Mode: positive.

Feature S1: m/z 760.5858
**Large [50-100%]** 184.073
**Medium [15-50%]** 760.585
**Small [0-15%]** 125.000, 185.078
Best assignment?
phosphatidylcholine; PC 34:1; C42H82NO8P; [M+H]+. Only the total of carbons and double bonds is known. Observed at 10.0 min.
Peaks: 760.585 C42H83NO8P+ precursor; 184.073 C5H15NO4P+; 125.000 C2H6O4P+

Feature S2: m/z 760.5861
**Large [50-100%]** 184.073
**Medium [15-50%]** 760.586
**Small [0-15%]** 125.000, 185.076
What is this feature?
PC 34:1, C42H82NO8P, [M+H]+; phosphatidylcholine by its class-specific fragments. Observed at 9.4 min.
Peaks: 760.586 C42H83NO8P+ precursor; 184.073 C5H15NO4P+; 125.000 C2H6O4P+

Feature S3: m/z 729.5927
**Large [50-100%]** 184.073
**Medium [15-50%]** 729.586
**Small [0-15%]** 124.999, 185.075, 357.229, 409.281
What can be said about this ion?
Lipid: SM 36:2;O2 (C41H81N2O6P, [M+H]+). Observed at 9.5 min.
Peaks: 729.586 C41H82N2O6P+ precursor; 357.229 C18H34N2O3P+; 184.073 C5H15NO4P+; 124.999 C2H6O4P+

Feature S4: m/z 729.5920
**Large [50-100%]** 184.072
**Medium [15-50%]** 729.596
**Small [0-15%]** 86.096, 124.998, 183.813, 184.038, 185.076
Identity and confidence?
SM 36:2;O2, C41H81N2O6P, [M+H]+; sphingomyelin by its class-specific fragments. Observed at 9.6 min.
Peaks: 729.596 C41H82N2O6P+ precursor; 184.072 C5H15NO4P+; 124.998 C4HN2O3+; 86.096 C5H12N+

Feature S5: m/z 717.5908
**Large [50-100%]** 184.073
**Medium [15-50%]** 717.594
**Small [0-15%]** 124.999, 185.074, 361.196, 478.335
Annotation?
Lipid: SM 35:1;O2 (C40H81N2O6P, [M+H]+). Observed at 9.8 min.
Peaks: 717.594 C40H82N2O6P+ precursor; 184.073 C5H15NO4P+; 124.999 C2H6O4P+

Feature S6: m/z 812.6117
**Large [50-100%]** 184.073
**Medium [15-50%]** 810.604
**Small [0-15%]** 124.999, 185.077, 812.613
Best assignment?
phosphatidylcholine; PC 38:3; C46H86NO8P; [M+H]+. Observed at 9.5 min.
Peaks: 812.613 C46H87NO8P+ precursor; 184.073 C5H15NO4P+; 124.999 C2H6O4P+

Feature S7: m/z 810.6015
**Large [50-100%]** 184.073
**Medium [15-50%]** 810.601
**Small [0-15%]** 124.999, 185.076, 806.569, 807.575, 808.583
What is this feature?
Level 3: PC 38:4 | C46H84NO8P | [M+H]+. Observed at 9.7 min.
Peaks: 810.601 C46H85NO8P+ precursor; 184.073 C5H15NO4P+; 124.999 C2H6O4P+

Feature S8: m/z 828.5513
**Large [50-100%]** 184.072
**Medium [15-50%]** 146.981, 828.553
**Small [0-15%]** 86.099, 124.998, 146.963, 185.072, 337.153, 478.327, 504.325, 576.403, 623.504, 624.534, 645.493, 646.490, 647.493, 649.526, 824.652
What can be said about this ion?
Ion formula C46H80NNaO8P+; adduct and structure open. This ion alone may not settle the call. Estimated probability 0.98. Observed at 9.3 min.
Peaks: 828.553 C46H80NNaO8P+ precursor; 649.526 C38H75NaO4P+; 646.490 C37H70NNaO4P+; 146.981 C2H5NaO4P+

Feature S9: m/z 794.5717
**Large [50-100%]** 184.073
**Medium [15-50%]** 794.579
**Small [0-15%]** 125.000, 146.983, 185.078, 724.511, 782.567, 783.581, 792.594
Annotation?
Ion C45H81NO8P+, likely [M+H]+ of C45H80NO8P; structure open. Estimated probability 0.94. Observed at 9.8 min.
Peaks: 184.073 C5H15NO4P+; 146.983 C4H4O4P+; 125.000 C2H6O4P+

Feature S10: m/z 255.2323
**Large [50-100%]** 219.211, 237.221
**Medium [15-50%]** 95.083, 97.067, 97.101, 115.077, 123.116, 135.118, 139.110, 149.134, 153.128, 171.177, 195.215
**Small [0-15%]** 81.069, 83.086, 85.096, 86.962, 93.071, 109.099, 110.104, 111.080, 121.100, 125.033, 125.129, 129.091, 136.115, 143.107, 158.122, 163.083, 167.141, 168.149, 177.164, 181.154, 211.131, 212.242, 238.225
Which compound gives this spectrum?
Ion formula C16H31O2+; adduct and structure open. Estimated probability 1.00. Observed at 9.3 min.
Peaks: 237.221 C16H29O+; 219.211 C16H27+; 177.164 C13H21+; 143.107 C8H15O2+; 129.091 C7H13O2+; 123.116 C9H15+; 121.100 C9H13+; 111.080 C7H11O+; 97.101 C7H13+; 83.086 C6H11+; 81.069 C6H9+

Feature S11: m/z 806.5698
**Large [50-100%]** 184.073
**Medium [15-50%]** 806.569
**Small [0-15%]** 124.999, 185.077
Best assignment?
Level 3: PC 38:6 | C46H80NO8P | [M+H]+. Observed at 9.3 min.
Peaks: 806.569 C46H81NO8P+ precursor; 184.073 C5H15NO4P+; 124.999 C2H6O4P+

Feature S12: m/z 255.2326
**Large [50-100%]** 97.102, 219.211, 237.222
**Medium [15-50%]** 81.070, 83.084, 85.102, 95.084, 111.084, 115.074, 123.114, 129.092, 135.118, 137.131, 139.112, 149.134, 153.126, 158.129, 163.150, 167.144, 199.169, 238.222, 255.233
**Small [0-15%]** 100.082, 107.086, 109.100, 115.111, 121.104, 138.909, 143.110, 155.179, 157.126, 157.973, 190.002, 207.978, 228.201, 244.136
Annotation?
Ion formula C16H31O2+; adduct and structure open. Estimated probability 0.99. Observed at 9.3 min.
Peaks: 255.233 C16H31O2+ precursor; 237.222 C16H29O+; 219.211 C16H27+; 199.169 C12H23O2+; 155.179 C11H23+; 153.126 C10H17O+; 139.112 C9H15O+; 115.111 C7H15O+; 115.074 C6H11O2+; 109.100 C8H13+; 107.086 C8H11+; 85.102 C6H13+; 81.070 C6H9+

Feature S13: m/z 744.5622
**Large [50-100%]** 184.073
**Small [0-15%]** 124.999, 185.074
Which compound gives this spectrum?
Unassigned. Observed at 9.7 min.

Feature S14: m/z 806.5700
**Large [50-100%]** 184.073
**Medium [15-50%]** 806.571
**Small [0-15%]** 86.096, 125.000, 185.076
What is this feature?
Level 3: PC 38:6 | C46H80NO8P | [M+H]+. Only the total of carbons and double bonds is known. Observed at 9.3 min.
Peaks: 806.571 C46H81NO8P+ precursor; 184.073 C5H15NO4P+; 125.000 C2H6O4P+

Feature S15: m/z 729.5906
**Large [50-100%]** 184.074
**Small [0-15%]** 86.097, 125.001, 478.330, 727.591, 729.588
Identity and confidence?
sphingomyelin; SM 36:2;O2; C41H81N2O6P; [M+H]+. Observed at 9.5 min.
Peaks: 729.588 C41H82N2O6P+ precursor; 184.074 C5H15NO4P+

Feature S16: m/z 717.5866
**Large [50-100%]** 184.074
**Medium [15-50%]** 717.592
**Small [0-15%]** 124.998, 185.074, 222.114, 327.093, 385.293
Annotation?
[M+H]+ of SM 35:1;O2, C40H81N2O6P (rule-based lipid annotation). Observed at 9.8 min.
Peaks: 717.592 C40H82N2O6P+ precursor; 184.074 C5H15NO4P+; 124.998 C4HN2O3+

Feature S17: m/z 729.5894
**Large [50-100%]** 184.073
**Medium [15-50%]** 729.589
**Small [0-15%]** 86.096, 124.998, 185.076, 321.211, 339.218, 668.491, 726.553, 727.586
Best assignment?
[M+H]+ of SM 36:2;O2, C41H81N2O6P (rule-based lipid annotation). Sum composition; the individual chains are not resolved. Observed at 9.2 min.
Peaks: 184.073 C5H15NO4P+; 124.998 C4HN2O3+

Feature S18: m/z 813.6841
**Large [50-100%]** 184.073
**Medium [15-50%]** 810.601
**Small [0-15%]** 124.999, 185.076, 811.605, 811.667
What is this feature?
sphingomyelin; SM 42:2;O2; C47H93N2O6P; [M+H]+. Observed at 9.6 min.
Peaks: 184.073 C5H15NO4P+; 124.999 C2H6O4P+

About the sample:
MS platform: maXis 4G
Run type: blank
Study: Nobel twin study blood plasma
Tags: blood, serum, twins, NAFLD, Cirrhosis
